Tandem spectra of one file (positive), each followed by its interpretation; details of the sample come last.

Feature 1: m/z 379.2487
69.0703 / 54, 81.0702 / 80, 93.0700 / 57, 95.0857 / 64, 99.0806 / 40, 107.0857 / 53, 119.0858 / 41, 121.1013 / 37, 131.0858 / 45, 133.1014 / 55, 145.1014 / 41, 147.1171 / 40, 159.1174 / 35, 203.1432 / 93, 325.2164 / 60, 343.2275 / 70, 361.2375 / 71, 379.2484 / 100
Likely formula C22H34O5 ([M+H]+, ion C22H35O5+). (p = 0.82). Retention time: 4.2 min.
Ranked candidates for C22H34O5 [M+H]+: CC(=O)OCC1=CC(=O)CC2C1(C)CCC(C)C2(C)CCC(C)CC(=O)O, p=25%; none of these, p=75%
Fragment ions: 69.0703 C5H9+; 81.0702 C6H9+; 93.0700 C7H9+; 95.0857 C7H11+; 99.0806 C6H11O+; 107.0857 C8H11+; 119.0858 C9H11+; 121.1013 C9H13+; 131.0858 C10H11+; 133.1014 C10H13+; 145.1014 C11H13+; 147.1171 C11H15+; 159.1174 C12H15+; 203.1432 C14H19O+; 325.2164 C22H29O2+ (3 H2O lost); 343.2275 C22H31O3+ (2 H2O lost); 361.2375 C22H33O4+ (H2O lost); 379.2484 precursor

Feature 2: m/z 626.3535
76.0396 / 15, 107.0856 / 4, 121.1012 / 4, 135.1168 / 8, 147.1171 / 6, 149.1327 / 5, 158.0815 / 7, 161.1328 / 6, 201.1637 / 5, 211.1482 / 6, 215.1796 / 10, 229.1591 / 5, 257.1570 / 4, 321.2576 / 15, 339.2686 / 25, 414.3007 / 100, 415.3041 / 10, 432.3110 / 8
Likely formula C32H51NO11 ([M+H]+, ion C32H52NO11+). Class: Steroids and steroid derivatives. (p = 0.97). Retention time: 3.9 min.
Ranked candidates for C32H51NO11 [M+H]+: Glycochenodeoxycholic acid 3-glucuronide, CC(CCC(=O)NCC(=O)O)C1CCC2C3C(O)CC4CC(OC5OC(C(=O)O)C(O)C(O)C5O)CCC4(C)C3CCC12C, p=17%; CC(CCC(=O)NCC(=O)O)C1CCC2C3CCC4CC(OC5OC(C(=O)O)C(O)C(O)C5O)CCC4(C)C3CC(O)C12C (in silico), p=12%; none of these, p=71%
Fragment ions: 76.0396 C2H6NO2+; 107.0856 C8H11+; 121.1012 C9H13+; 135.1168 C10H15+; 147.1171 C11H15+; 149.1327 C11H17+; 158.0815 C7H12NO3+; 161.1328 C12H17+; 201.1637 C15H21+; 211.1482 C16H19+; 215.1796 C16H23+; 229.1591 C16H21O+; 321.2576 C24H33+; 339.2686 C24H35O+; 414.3007 C26H40NO3+; 432.3110 C26H42NO4+

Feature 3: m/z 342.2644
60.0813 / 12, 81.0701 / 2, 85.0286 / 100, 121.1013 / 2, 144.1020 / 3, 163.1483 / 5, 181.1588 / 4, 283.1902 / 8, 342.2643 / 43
CAR 12:1, C19H35NO4, [M+H]+; acylcarnitine by its class-specific fragments. The chain is known only by its carbons and double bonds. Retention time: 4.4 min.
Fragment ions: 60.0813 C3H10N+; 85.0286 C4H5O2+; 163.1483 C12H19+; 181.1588 C12H21O+; 283.1902 C16H27O4+ (C3H9N lost); 342.2643 precursor

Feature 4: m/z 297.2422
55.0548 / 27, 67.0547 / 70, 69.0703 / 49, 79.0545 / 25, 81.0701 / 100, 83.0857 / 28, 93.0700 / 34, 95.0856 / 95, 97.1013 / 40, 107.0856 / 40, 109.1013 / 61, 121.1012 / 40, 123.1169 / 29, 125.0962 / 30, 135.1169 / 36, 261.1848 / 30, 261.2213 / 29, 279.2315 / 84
Composition C18H33O3+; not identified further. (p = 1.00). Retention time: 4.1 min.
Fragment ions: 55.0548 C4H7+; 67.0547 C5H7+; 69.0703 C5H9+; 79.0545 C6H7+; 81.0701 C6H9+; 83.0857 C6H11+; 93.0700 C7H9+; 95.0856 C7H11+; 97.1013 C7H13+; 107.0856 C8H11+; 109.1013 C8H13+; 121.1012 C9H13+; 123.1169 C9H15+; 125.0962 C8H13O+; 135.1169 C10H15+; 261.2213 C18H29O+ (2 H2O lost); 279.2315 C18H31O2+ (H2O lost)

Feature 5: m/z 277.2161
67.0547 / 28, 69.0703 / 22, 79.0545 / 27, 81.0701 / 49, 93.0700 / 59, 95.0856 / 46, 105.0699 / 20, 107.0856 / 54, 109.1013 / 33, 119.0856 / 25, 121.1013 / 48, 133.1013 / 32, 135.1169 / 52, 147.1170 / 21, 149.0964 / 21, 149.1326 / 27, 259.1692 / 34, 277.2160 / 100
Composition C18H29O2+; not identified further. Class: Fatty Acyls. (p = 1.00). Retention time: 4.0 min.
Fragment ions: 67.0547 C5H7+; 69.0703 C5H9+; 79.0545 C6H7+; 81.0701 C6H9+; 93.0700 C7H9+; 95.0856 C7H11+; 105.0699 C8H9+; 107.0856 C8H11+; 109.1013 C8H13+; 119.0856 C9H11+; 121.1013 C9H13+; 133.1013 C10H13+; 135.1169 C10H15+; 147.1170 C11H15+; 149.0964 C10H13O+; 149.1326 C11H17+; 277.2160 precursor

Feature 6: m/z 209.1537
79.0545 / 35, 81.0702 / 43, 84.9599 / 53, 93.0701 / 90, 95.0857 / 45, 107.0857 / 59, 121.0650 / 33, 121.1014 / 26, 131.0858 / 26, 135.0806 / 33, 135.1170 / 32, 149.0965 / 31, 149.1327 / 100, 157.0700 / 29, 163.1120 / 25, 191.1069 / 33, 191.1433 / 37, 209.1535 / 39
Composition C13H21O2+; not identified further. (p = 1.00). Retention time: 4.3 min.
Fragment ions: 79.0545 C6H7+; 81.0702 C6H9+; 93.0701 C7H9+; 95.0857 C7H11+; 107.0857 C8H11+; 121.0650 C8H9O+ (C5H12O lost); 121.1014 C9H13+ (C4H8O2 lost); 131.0858 C10H11+ (C3H10O2 lost); 135.0806 C9H11O+ (C4H10O lost); 135.1170 C10H15+ (C3H6O2 lost); 149.0965 C10H13O+ (C3H8O lost); 149.1327 C11H17+ (C2H4O2 lost); 163.1120 C11H15O+ (C2H6O lost); 191.1433 C13H19O+ (H2O lost); 209.1535 precursor

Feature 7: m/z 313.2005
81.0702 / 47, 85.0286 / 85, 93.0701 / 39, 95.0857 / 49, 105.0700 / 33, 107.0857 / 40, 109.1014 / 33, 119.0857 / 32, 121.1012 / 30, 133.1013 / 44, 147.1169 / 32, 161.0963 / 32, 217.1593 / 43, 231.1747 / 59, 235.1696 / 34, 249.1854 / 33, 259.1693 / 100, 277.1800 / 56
Ion formula probably C17H29O5+. (p = 0.63). Retention time: 4.2 min.
Fragment ions: 81.0702 C6H9+; 85.0286 C4H5O2+; 93.0701 C7H9+; 95.0857 C7H11+; 105.0700 C8H9+; 107.0857 C8H11+; 109.1014 C8H13+; 119.0857 C9H11+; 121.1012 C9H13+; 133.1013 C10H13+; 147.1169 C11H15+; 161.0963 C11H13O+; 217.1593 C15H21O+ (C2H8O4 lost); 231.1747 C16H23O+ (CH6O4 lost); 235.1696 C15H23O2+ (C2H6O3 lost); 249.1854 C16H25O2+ (CH2O2 + H2O lost); 259.1693 C17H23O2+ (3 H2O lost); 277.1800 C17H25O3+ (2 H2O lost)

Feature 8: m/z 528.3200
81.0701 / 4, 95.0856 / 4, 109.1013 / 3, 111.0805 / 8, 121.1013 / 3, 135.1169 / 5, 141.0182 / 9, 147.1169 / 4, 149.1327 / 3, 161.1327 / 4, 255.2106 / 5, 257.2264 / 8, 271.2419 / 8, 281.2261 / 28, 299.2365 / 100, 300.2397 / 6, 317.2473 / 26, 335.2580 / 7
Likely formula C27H42O9 ([M+NH4]+, ion C27H46NO9+). Class: Steroids and steroid derivatives. (p = 0.93). Retention time: 4.0 min.
Fragment ions: 111.0805 C7H11O+; 135.1169 C10H15+; 141.0182 C6H5O4+; 147.1169 C11H15+; 161.1327 C12H17+; 255.2106 C19H27+; 257.2264 C19H29+; 271.2419 C20H31+; 281.2261 C21H29+; 299.2365 C21H31O+; 317.2473 C21H33O2+; 335.2580 C21H35O3+

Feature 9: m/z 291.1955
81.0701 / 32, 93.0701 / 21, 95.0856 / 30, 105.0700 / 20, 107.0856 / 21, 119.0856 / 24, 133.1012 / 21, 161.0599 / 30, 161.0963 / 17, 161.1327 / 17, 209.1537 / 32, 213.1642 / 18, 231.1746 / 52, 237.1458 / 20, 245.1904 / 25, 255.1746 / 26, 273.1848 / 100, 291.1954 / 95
Composition C18H27O3+; not identified further. (p = 1.00). Retention time: 3.9 min.
Fragment ions: 81.0701 C6H9+; 93.0701 C7H9+; 95.0856 C7H11+; 105.0700 C8H9+; 107.0856 C8H11+; 119.0856 C9H11+; 133.1012 C10H13+; 161.0599 C10H9O2+; 161.0963 C11H13O+; 161.1327 C12H17+; 209.1537 C13H21O2+ (C5H6O lost); 213.1642 C16H21+ (C2H6O3 lost); 231.1746 C16H23O+ (C2H4O2 lost); 245.1904 C17H25O+ (CH2O2 lost); 255.1746 C18H23O+ (2 H2O lost); 273.1848 C18H25O2+ (H2O lost); 291.1954 precursor

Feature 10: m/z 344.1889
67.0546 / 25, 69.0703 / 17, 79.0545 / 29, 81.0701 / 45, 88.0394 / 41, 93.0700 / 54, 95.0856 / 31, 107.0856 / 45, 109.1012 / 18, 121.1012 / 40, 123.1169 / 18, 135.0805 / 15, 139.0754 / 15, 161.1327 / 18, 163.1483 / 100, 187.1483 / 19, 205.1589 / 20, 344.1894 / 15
Ion formula probably C17H30NO4S+. (p = 0.88). Retention time: 4.1 min.
Fragment ions: 67.0546 C5H7+; 69.0703 C5H9+; 79.0545 C6H7+; 81.0701 C6H9+; 88.0394 C3H6NO2+; 93.0700 C7H9+; 95.0856 C7H11+; 107.0856 C8H11+; 109.1012 C8H13+; 121.1012 C9H13+; 123.1169 C9H15+; 135.0805 C9H11O+; 139.0754 C8H11O2+; 161.1327 C12H17+; 163.1483 C12H19+; 187.1483 C14H19+; 205.1589 C14H21O+; 344.1894 precursor

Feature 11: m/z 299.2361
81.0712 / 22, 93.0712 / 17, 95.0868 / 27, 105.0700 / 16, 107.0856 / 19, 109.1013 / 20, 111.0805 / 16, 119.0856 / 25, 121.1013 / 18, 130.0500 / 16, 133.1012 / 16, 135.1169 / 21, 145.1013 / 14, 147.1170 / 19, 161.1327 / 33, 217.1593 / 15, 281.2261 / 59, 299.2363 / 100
Composition C21H31O+; not identified further. (p = 1.00). Retention time: 4.0 min.
Ranked candidates for C21H32O2 [M+H-H2O]+: 5beta-pregnan-3,20-dione, CC(=O)C1CCC2C3CCC4CC(=O)CCC4(C)C3CCC12C, p=10%; none of these, p=90%
Fragment ions: 105.0700 C8H9+; 107.0856 C8H11+; 109.1013 C8H13+; 111.0805 C7H11O+; 119.0856 C9H11+; 121.1013 C9H13+; 133.1012 C10H13+; 135.1169 C10H15+; 145.1013 C11H13+; 147.1170 C11H15+; 161.1327 C12H17+; 217.1593 C15H21O+ (C6H10 lost); 281.2261 C21H29+ (H2O lost); 299.2363 precursor

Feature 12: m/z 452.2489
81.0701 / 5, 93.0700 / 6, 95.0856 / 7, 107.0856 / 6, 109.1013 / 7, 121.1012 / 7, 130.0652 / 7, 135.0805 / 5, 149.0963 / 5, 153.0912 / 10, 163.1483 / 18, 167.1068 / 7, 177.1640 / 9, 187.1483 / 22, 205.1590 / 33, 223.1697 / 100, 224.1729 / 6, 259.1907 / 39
Likely formula C20H34O10 ([M+NH4]+, ion C20H38NO10+). Class: Fatty Acyls. (p = 0.99). Retention time: 3.9 min.
Fragment ions: 81.0701 C6H9+; 93.0700 C7H9+; 95.0856 C7H11+; 107.0856 C8H11+; 109.1013 C8H13+; 121.1012 C9H13+; 135.0805 C9H11O+; 149.0963 C10H13O+; 153.0912 C9H13O2+; 163.1483 C12H19+; 167.1068 C10H15O2+; 177.1640 C13H21+; 187.1483 C14H19+; 205.1590 C14H21O+; 223.1697 C14H23O2+; 259.1907 C14H27O4+

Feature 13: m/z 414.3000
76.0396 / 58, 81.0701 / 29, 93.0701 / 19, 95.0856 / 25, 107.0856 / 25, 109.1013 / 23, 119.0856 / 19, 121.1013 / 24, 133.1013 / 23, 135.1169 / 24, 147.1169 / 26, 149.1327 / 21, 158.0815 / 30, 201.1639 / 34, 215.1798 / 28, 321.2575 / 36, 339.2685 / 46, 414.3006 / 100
Composition C26H40NO3+; not identified further. Class: Steroids and steroid derivatives. (p = 1.00). Retention time: 4.1 min.
Fragment ions: 76.0396 C2H6NO2+; 81.0701 C6H9+; 93.0701 C7H9+; 95.0856 C7H11+; 107.0856 C8H11+; 109.1013 C8H13+; 119.0856 C9H11+; 121.1013 C9H13+; 133.1013 C10H13+; 135.1169 C10H15+; 147.1169 C11H15+; 149.1327 C11H17+; 158.0815 C7H12NO3+; 201.1639 C15H21+; 215.1798 C16H23+; 321.2575 C24H33+ (C2H7NO3 lost); 339.2685 C24H35O+ (C2H5NO2 lost); 414.3006 precursor

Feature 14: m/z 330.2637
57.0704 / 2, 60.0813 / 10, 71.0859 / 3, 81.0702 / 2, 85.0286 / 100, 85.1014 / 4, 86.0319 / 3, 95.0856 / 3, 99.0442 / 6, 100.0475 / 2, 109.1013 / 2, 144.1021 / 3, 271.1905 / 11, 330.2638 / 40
Fragments are those of a acylcarnitine. Mass fits CAR 11:0, C18H35NO4, as [M+H]+. Retention time: 4.2 min.
Fragment ions: 60.0813 C3H10N+; 85.0286 C4H5O2+; 99.0442 C5H7O2+; 271.1905 C15H27O4+ (C3H9N lost); 330.2638 precursor

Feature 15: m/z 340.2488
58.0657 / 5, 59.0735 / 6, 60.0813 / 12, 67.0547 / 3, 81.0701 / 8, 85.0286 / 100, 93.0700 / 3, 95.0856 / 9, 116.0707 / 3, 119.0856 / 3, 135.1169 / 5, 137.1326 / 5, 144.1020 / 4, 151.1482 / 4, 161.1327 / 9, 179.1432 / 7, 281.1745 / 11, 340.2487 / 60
acylcarnitine; CAR 12:2; C19H33NO4; [M+H]+. Retention time: 4.1 min.
Fragment ions: 58.0657 C3H8N+; 60.0813 C3H10N+; 81.0701 C6H9+; 85.0286 C4H5O2+; 95.0856 C7H11+; 135.1169 C10H15+; 137.1326 C10H17+; 161.1327 C12H17+; 179.1432 C12H19O+; 281.1745 C16H25O4+ (C3H9N lost); 340.2487 precursor

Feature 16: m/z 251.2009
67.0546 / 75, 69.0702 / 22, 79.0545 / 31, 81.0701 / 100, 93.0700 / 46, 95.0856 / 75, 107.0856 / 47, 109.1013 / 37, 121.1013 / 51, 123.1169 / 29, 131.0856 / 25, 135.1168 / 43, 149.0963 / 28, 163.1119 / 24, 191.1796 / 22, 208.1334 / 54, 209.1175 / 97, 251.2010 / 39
Composition C16H27O2+; not identified further. (p = 1.00). Retention time: 4.1 min.
Fragment ions: 67.0546 C5H7+; 69.0702 C5H9+; 79.0545 C6H7+; 81.0701 C6H9+; 93.0700 C7H9+; 95.0856 C7H11+; 107.0856 C8H11+; 109.1013 C8H13+; 121.1013 C9H13+; 123.1169 C9H15+; 131.0856 C10H11+; 135.1168 C10H15+; 149.0963 C10H13O+; 163.1119 C11H15O+ (C5H12O lost); 191.1796 C14H23+ (C2H4O2 lost); 251.2010 precursor

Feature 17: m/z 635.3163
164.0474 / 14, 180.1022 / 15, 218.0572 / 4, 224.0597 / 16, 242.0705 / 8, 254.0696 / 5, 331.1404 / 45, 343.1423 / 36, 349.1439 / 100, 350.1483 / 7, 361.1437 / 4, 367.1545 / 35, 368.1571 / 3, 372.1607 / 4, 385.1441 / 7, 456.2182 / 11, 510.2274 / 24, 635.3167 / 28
Not annotated. Retention time: 4.5 min.

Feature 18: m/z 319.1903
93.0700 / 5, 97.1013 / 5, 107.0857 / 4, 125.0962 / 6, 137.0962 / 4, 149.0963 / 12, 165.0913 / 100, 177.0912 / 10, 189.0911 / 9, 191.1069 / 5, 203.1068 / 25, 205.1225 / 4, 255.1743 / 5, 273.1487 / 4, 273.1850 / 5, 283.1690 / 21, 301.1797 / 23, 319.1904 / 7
Composition C19H27O4+; not identified further. (p = 1.00). Retention time: 4.3 min.
Fragment ions: 93.0700 C7H9+; 97.1013 C7H13+; 125.0962 C8H13O+; 137.0962 C9H13O+; 149.0963 C10H13O+; 165.0913 C10H13O2+; 177.0912 C11H13O2+; 189.0911 C12H13O2+; 191.1069 C12H15O2+; 203.1068 C13H15O2+; 205.1225 C13H17O2+; 255.1743 C18H23O+ (CH2O2 + H2O lost); 273.1850 C18H25O2+ (CH2O2 lost); 283.1690 C19H23O2+ (2 H2O lost); 301.1797 C19H25O3+ (H2O lost); 319.1904 precursor

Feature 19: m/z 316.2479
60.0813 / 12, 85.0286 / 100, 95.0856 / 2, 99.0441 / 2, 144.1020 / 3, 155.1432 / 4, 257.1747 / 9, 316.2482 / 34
C17H33NO4, seen as [M+H]+: CAR 10:0. (acylcarnitine). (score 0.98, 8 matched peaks). Retention time: 4.1 min.
Fragment ions: 60.0813 C3H10N+; 85.0286 C4H5O2+; 95.0856 C7H11+; 144.1020 C7H14NO2+; 155.1432 C10H19O+; 257.1747 C14H25O4+ (C3H9N lost); 316.2482 precursor

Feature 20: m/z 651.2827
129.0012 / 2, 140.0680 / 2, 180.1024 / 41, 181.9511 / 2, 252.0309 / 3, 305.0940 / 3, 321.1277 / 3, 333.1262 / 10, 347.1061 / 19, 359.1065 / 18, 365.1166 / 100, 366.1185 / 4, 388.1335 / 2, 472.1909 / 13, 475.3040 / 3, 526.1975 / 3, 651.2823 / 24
Unassigned. Retention time: 4.5 min.

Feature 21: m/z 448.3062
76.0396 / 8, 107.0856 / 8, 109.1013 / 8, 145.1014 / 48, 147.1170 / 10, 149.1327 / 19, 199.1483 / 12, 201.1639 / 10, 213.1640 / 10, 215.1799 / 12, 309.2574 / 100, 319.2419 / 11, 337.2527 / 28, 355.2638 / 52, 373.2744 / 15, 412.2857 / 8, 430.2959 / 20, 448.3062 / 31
Composition C26H42NO5+; not identified further. Class: Steroids and steroid derivatives. (p = 1.00). Retention time: 4.2 min.
Fragment ions: 76.0396 C2H6NO2+; 107.0856 C8H11+; 109.1013 C8H13+; 145.1014 C11H13+; 147.1170 C11H15+; 149.1327 C11H17+; 199.1483 C15H19+; 201.1639 C15H21+; 213.1640 C16H21+; 215.1799 C16H23+; 309.2574 C23H33+; 319.2419 C24H31+; 337.2527 C24H33O+; 355.2638 C24H35O2+ (C2H7NO3 lost); 373.2744 C24H37O3+ (C2H5NO2 lost); 412.2857 C26H38NO3+ (2 H2O lost); 430.2959 C26H40NO4+ (H2O lost); 448.3062 precursor

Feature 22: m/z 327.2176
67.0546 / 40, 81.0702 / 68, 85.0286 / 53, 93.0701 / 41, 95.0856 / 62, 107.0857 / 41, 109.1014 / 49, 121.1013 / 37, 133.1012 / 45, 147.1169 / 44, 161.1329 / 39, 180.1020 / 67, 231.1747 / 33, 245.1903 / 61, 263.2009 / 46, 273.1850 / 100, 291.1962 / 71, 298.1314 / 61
Ion formula probably C18H31O5+. (p = 0.72). Retention time: 4.5 min.
Fragment ions: 67.0546 C5H7+; 81.0702 C6H9+; 85.0286 C4H5O2+; 93.0701 C7H9+; 95.0856 C7H11+; 107.0857 C8H11+; 109.1014 C8H13+; 121.1013 C9H13+; 133.1012 C10H13+; 147.1169 C11H15+; 161.1329 C12H17+; 231.1747 C16H23O+ (C2H8O4 lost); 245.1903 C17H25O+ (CH6O4 lost); 263.2009 C17H27O2+ (CH2O2 + H2O lost); 273.1850 C18H25O2+ (3 H2O lost); 291.1962 C18H27O3+ (2 H2O lost)

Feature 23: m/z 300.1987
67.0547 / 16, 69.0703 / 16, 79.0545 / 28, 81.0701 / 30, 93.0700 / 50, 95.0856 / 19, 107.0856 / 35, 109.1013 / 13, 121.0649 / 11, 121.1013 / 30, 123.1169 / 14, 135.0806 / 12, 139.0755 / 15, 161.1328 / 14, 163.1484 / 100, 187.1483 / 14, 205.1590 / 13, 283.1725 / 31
Composition C16H30NO2S+; not identified further. (p = 0.93). Retention time: 4.3 min.
Fragment ions: 67.0547 C5H7+; 69.0703 C5H9+; 79.0545 C6H7+; 81.0701 C6H9+; 93.0700 C7H9+; 95.0856 C7H11+; 107.0856 C8H11+; 109.1013 C8H13+; 121.0649 C8H9O+; 121.1013 C9H13+; 123.1169 C9H15+; 135.0806 C9H11O+; 139.0755 C8H11O2+; 161.1328 C12H17+; 163.1484 C12H19+; 187.1483 C14H19+; 205.1590 C14H21O+ (C2H9NOS lost); 283.1725 C16H27O2S+ (NH3 lost)

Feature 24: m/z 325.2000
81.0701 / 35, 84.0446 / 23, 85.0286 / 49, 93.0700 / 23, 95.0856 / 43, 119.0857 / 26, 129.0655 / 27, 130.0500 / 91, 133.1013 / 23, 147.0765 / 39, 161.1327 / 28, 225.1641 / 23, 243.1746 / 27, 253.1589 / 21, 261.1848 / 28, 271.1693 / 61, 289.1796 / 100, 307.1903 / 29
Composition C18H29O5+; not identified further. (p = 0.99). Retention time: 3.9 min.
Fragment ions: 81.0701 C6H9+; 85.0286 C4H5O2+; 93.0700 C7H9+; 95.0856 C7H11+; 119.0857 C9H11+; 133.1013 C10H13+; 161.1327 C12H17+; 225.1641 C17H21+; 243.1746 C17H23O+ (CH6O4 lost); 253.1589 C18H21O+ (H8O4 lost); 261.1848 C17H25O2+ (CH2O2 + H2O lost); 271.1693 C18H23O2+ (3 H2O lost); 289.1796 C18H25O3+ (2 H2O lost); 307.1903 C18H27O4+ (H2O lost)

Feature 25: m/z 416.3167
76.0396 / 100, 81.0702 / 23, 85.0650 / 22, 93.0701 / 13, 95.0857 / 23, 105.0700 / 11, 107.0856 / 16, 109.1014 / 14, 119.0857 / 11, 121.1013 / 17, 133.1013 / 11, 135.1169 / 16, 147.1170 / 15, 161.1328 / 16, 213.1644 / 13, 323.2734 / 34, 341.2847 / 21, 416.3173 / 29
Composition C26H42NO3+; not identified further. Class: Steroids and steroid derivatives. (p = 1.00). Retention time: 4.3 min.
Fragment ions: 76.0396 C2H6NO2+; 81.0702 C6H9+; 85.0650 C5H9O+; 93.0701 C7H9+; 95.0857 C7H11+; 105.0700 C8H9+; 107.0856 C8H11+; 109.1014 C8H13+; 119.0857 C9H11+; 121.1013 C9H13+; 133.1013 C10H13+; 135.1169 C10H15+; 147.1170 C11H15+; 161.1328 C12H17+; 213.1644 C16H21+; 323.2734 C24H35+ (C2H7NO3 lost); 341.2847 C24H37O+ (C2H5NO2 lost); 416.3173 precursor

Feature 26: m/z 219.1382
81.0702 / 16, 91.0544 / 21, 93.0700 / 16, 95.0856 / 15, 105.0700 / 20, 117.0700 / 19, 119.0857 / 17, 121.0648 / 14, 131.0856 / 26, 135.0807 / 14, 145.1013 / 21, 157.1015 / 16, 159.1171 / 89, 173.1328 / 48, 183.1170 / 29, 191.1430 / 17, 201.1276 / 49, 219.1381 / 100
Composition C14H19O2+; not identified further. (p = 1.00). Retention time: 4.1 min.
Fragment ions: 81.0702 C6H9+; 91.0544 C7H7+; 93.0700 C7H9+; 95.0856 C7H11+; 105.0700 C8H9+; 117.0700 C9H9+; 119.0857 C9H11+; 121.0648 C8H9O+ (C6H10O lost); 131.0856 C10H11+ (C4H8O2 lost); 135.0807 C9H11O+ (C5H8O lost); 145.1013 C11H13+ (C3H6O2 lost); 157.1015 C12H13+ (C2H6O2 lost); 159.1171 C12H15+ (C2H4O2 lost); 173.1328 C13H17+ (CH2O2 lost); 183.1170 C14H15+ (2 H2O lost); 191.1430 C13H19O+ (CO lost); 201.1276 C14H17O+ (H2O lost); 219.1381 precursor

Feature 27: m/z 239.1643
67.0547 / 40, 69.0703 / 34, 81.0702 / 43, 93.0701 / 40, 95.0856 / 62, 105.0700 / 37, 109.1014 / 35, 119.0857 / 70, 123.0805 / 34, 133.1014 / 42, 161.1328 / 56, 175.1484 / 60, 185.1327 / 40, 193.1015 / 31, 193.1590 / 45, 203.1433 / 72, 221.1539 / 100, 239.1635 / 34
Composition C14H23O3+; not identified further. (p = 1.00). Retention time: 4.3 min.
Fragment ions: 67.0547 C5H7+; 69.0703 C5H9+; 81.0702 C6H9+; 93.0701 C7H9+; 95.0856 C7H11+; 105.0700 C8H9+; 109.1014 C8H13+; 119.0857 C9H11+; 123.0805 C8H11O+; 133.1014 C10H13+; 161.1328 C12H17+ (C2H6O3 lost); 175.1484 C13H19+ (CH2O2 + H2O lost); 185.1327 C14H17+ (3 H2O lost); 193.1590 C13H21O+ (CH2O2 lost); 203.1433 C14H19O+ (2 H2O lost); 221.1539 C14H21O2+ (H2O lost); 239.1635 precursor

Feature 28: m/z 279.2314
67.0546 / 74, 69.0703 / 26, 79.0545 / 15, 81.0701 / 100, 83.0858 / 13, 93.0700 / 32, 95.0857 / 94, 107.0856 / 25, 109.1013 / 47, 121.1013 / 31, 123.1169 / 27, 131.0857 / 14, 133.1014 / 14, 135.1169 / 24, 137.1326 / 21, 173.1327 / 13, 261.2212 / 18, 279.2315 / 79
Composition C18H31O2+; not identified further. Class: Fatty Acyls. (p = 1.00). Retention time: 4.2 min.
Fragment ions: 67.0546 C5H7+; 69.0703 C5H9+; 79.0545 C6H7+; 81.0701 C6H9+; 83.0858 C6H11+; 93.0700 C7H9+; 95.0857 C7H11+; 107.0856 C8H11+; 109.1013 C8H13+; 121.1013 C9H13+; 123.1169 C9H15+; 131.0857 C10H11+; 133.1014 C10H13+; 135.1169 C10H15+; 137.1326 C10H17+; 261.2212 C18H29O+ (H2O lost); 279.2315 precursor

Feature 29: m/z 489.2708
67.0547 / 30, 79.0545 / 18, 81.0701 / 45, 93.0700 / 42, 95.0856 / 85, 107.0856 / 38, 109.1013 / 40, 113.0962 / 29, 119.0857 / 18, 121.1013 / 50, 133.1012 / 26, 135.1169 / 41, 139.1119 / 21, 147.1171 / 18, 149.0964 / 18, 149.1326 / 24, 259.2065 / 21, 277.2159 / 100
Composition C24H41O10+; not identified further. (p = 0.99). Retention time: 4.0 min.
Fragment ions: 67.0547 C5H7+; 79.0545 C6H7+; 81.0701 C6H9+; 93.0700 C7H9+; 95.0856 C7H11+; 107.0856 C8H11+; 109.1013 C8H13+; 113.0962 C7H13O+; 119.0857 C9H11+; 121.1013 C9H13+; 133.1012 C10H13+; 135.1169 C10H15+; 139.1119 C9H15O+; 147.1171 C11H15+; 149.0964 C10H13O+; 149.1326 C11H17+; 259.2065 C18H27O+; 277.2159 C18H29O2+

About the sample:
Organism: Homo sapiens
Acquired on: Q Exactive
Preparation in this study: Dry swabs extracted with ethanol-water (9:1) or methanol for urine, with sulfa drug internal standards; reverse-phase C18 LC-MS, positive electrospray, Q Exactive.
Sample metadata: extract: methanol; material: urine; clinical group: healthy; method: C18 positive ESI, Q Exactive
Study: Amerindians UrbanizationGradient
Accession: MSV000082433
